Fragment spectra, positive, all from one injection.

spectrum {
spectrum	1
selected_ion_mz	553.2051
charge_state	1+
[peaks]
131.0490(158) C9H7O+
135.0441(117) C8H7O2+
137.0596(975) C8H9O2+
147.0440(266) C9H7O2+
149.0596(139) C9H9O2+
161.0596(318) C10H9O2+
163.0749(68) C10H11O2+
167.0704(184) C9H11O3+
175.0755(109) C11H11O2+
177.0543(149) C10H9O3+
179.0702(999) C10H11O3+
181.0495(182) C9H9O4+
203.0696(232) C12H11O3+
271.0949(235)
}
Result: Ion formula C30H33O10+; adduct and structure open. Retention time: 558 s.

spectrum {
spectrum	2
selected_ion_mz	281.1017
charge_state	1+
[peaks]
73.0284(118) C3H5O2+
137.0597(305) C8H9O2+
138.0679(114) C8H10O2+•
149.0231(307) C8H5O3+
150.0265(284)
151.0755(117) C9H11O2+
152.0467(333) C8H8O3+•
153.0547(196) C8H9O3+
165.0546(390) C9H9O3+
179.0703(106) C10H11O3+
181.0857(89) C10H13O3+
233.0807(190) C13H13O4+
235.0598(999) C12H11O5+
263.0912(240) C14H15O5+
}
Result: C14H17O6+; most likely C14H16O6 as [M+H]+. No structure assigned. Retention time: 555 s.

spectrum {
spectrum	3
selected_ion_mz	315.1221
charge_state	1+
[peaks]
131.0489(36)
133.0646(27)
153.0180(65) C7H5O4+
161.0594(213) C10H9O2+
191.0698(30)
195.0802(102) C14H11O+
223.0750(249) C15H11O2+
251.0697(103) C16H11O3+
255.1010(167) C16H15O3+
265.0852(73) C17H13O3+
268.0726(32)
283.0959(999) C17H15O4+
284.1012(144)
315.1218(81) precursor
}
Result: C18H19O5+; most likely C18H18O5 as [M+H]+. No structure assigned. Retention time: 561 s.

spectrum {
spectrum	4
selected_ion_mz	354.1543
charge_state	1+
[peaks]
69.0334(316) C4H5O+
81.0334(581) C5H5O+
99.0438(136) C5H7O2+
107.0490(528) C7H7O+
129.0545(152) C6H9O3+
135.0437(999) C8H7O2+
137.0595(156) C8H9O2+
151.0751(553) C9H11O2+
188.0824(187) C12H12O2+•
213.0909(129) C14H13O2+
217.0856(137) C13H13O3+
221.0801(709) C12H13O4+
232.0731(166) C13H12O4+•
259.0966(159) C15H15O4+
}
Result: Ion formula C17H24NO7+; adduct and structure open. Retention time: 559 s.

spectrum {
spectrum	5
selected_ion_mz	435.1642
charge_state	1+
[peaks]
107.0490(100) C7H7O+
145.0646(29)
147.0439(104) C9H7O2+
153.0180(168) C7H5O4+
167.0700(468) C9H11O3+
181.0492(608) C9H9O4+
182.0529(29)
187.0752(62) C12H11O2+
201.0545(44) C12H9O3+
205.0856(40)
221.0804(57) C12H13O4+
233.0805(329) C13H13O4+
273.0752(999) C15H13O5+
274.0788(92)
}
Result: C22H27O9+; most likely C22H26O9 as [M+H]+. No structure assigned. Likely class: Furanoid lignans. Retention time: 561 s.
Chance of each structure for C22H26O9 [M+H]+: Ciwujiatone, COc1cc(C(=O)C2COC(c3cc(OC)c(O)c(OC)c3)C2CO)cc(OC)c1O: 43% | something else: 57%

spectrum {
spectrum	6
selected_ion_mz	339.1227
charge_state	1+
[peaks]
121.0644(55) C8H9O+
131.0494(125) C9H7O+
133.0648(190) C9H9O+
137.0599(276) C8H9O2+
145.0279(56) C9H5O2+
161.0593(133) C10H9O2+
162.0674(693) C10H10O2+•
175.0758(55) C11H11O2+
177.0546(499) C10H9O3+
215.0710(72)
247.0747(57) C17H11O2+
279.1018(145) C18H15O3+
307.0963(999) C19H15O4+
308.1006(148)
}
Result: Ion formula C20H19O5+; adduct and structure open. Retention time: 555 s.

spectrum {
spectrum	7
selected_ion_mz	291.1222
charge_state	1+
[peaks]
75.0261(73)
111.0439(109) C6H7O2+
121.0650(110) C8H9O+
122.0598(151)
137.0596(157) C8H9O2+
139.0396(131) C7H7O3+
149.0596(154) C9H9O2+
154.9581(76)
161.0594(110) C10H9O2+
166.0622(88)
167.0701(999) C9H11O3+
181.0854(831) C10H13O3+
193.0860(157) C11H13O3+
291.1212(84) precursor
}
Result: C16H19O5+; most likely C16H18O5 as [M+H]+. No structure assigned. Retention time: 557 s.
Chance of each structure for C16H18O5 [M+H]+: 4-[2-(3-hydroxy-4,5-dimethoxyphenyl)ethyl]benzene-1,2-diol, COc1cc(CCc2ccc(O)c(O)c2)cc(O)c1OC: 10% | 4-[2-(4-hydroxy-3,5-dimethoxyphenyl)ethyl]benzene-1,2-diol, COc1cc(CCc2ccc(O)c(O)c2)cc(OC)c1O: 4% | 5-[2-(3-hydroxy-4,5-dimethoxyphenyl)ethyl]benzene-1,3-diol, COc1cc(CCc2cc(O)cc(O)c2)cc(O)c1OC: 3% | something else: 83%

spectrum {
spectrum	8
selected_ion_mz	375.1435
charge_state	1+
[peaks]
105.0697(57) C8H9+
119.0490(78) C8H7O+
133.0647(95) C9H9O+
137.0595(225) C8H9O2+
147.0438(597) C9H7O2+
149.0596(62) C9H9O2+
161.0594(469) C10H9O2+
167.0706(53) C9H11O3+
179.0699(999) C10H11O3+
180.0732(54)
253.0855(201) C16H13O3+
270.0879(64)
283.0948(58)
311.0908(87) C18H15O5+
}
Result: Tentative composition C20H23O7+. Retention time: 560 s.

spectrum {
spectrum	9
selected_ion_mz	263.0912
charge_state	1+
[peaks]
53.0814(31)
129.0701(51) C10H9+
175.0758(61) C11H11O2+
191.0343(75) C10H7O4+
192.0784(158) C11H12O3+•
193.0856(41) C11H13O3+
213.0556(40)
217.0863(75) C13H13O3+
217.1225(155)
218.0585(193)
233.0805(999) C13H13O4+
234.0837(77)
263.0908(191) precursor
}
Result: Ion formula C14H15O5+; adduct and structure open. Retention time: 555 s.

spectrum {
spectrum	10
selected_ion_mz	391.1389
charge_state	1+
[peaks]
131.0487(146) C9H7O+
137.0596(490) C8H9O2+
147.0440(287) C9H7O2+
149.0232(999) C8H5O3+
149.0594(186) C9H9O2+
151.0392(189) C8H7O3+
161.0597(135) C10H9O2+
167.0699(311) C9H11O3+
177.0543(367) C10H9O3+
179.0700(151) C10H11O3+
181.0858(206) C10H13O3+
191.0709(201) C11H11O3+
192.0777(189) C11H12O3+•
193.0856(123) C11H13O3+
}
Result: C20H23O8+; most likely C20H22O8 as [M+H]+. No structure assigned. Retention time: 555 s.

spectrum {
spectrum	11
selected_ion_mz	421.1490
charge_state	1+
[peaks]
131.0491(912) C9H7O+
137.0595(381) C8H9O2+
151.0388(512) C8H7O3+
153.0544(323) C8H9O3+
161.0598(293) C10H9O2+
163.0754(308) C10H11O2+
167.0699(999) C9H11O3+
177.0547(384) C10H9O3+
179.0700(242) C10H11O3+
181.0496(711) C9H9O4+
192.0777(778) C11H12O3+•
193.0844(280)
221.0807(279) C12H13O4+
249.1118(344) C14H17O4+
}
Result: C21H25O9+; most likely C21H24O9 as [M+H]+. No structure assigned. Retention time: 560 s.
Chance of each structure for C21H24O9 [M+H]+: COc1cc(C2OCC3(O)C(c4cc(OC)c(O)c(OC)c4)OCC23O)ccc1O: 19% | something else: 81%

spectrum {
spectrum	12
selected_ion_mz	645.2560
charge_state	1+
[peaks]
149.0586(206) C9H9O2+
161.0597(272) C10H9O2+
167.0701(999) C9H11O3+
173.0599(299) C11H9O2+
177.0537(246) C10H9O3+
181.0494(578) C9H9O4+
189.0901(643) C12H13O2+
205.0864(165) C12H13O3+
207.0651(409) C11H11O4+
209.0800(174) C11H13O4+
217.0854(997) C13H13O3+
247.0971(297) C14H15O4+
383.1516(218)
441.1556(498)
}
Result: C33H41O13+; most likely C33H40O13 as [M+H]+. No structure assigned. Likely class: Furanoid lignans. Retention time: 562 s.

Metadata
Listed for the study as a whole: Bacteria, Fungi
Instrument: Q Exactive Plus
Study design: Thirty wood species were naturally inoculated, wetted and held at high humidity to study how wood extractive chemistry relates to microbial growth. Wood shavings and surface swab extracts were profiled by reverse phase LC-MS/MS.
Sample: material: wood shavings extract; method: reverse phase LC-MS/MS, Q Exactive Plus
Data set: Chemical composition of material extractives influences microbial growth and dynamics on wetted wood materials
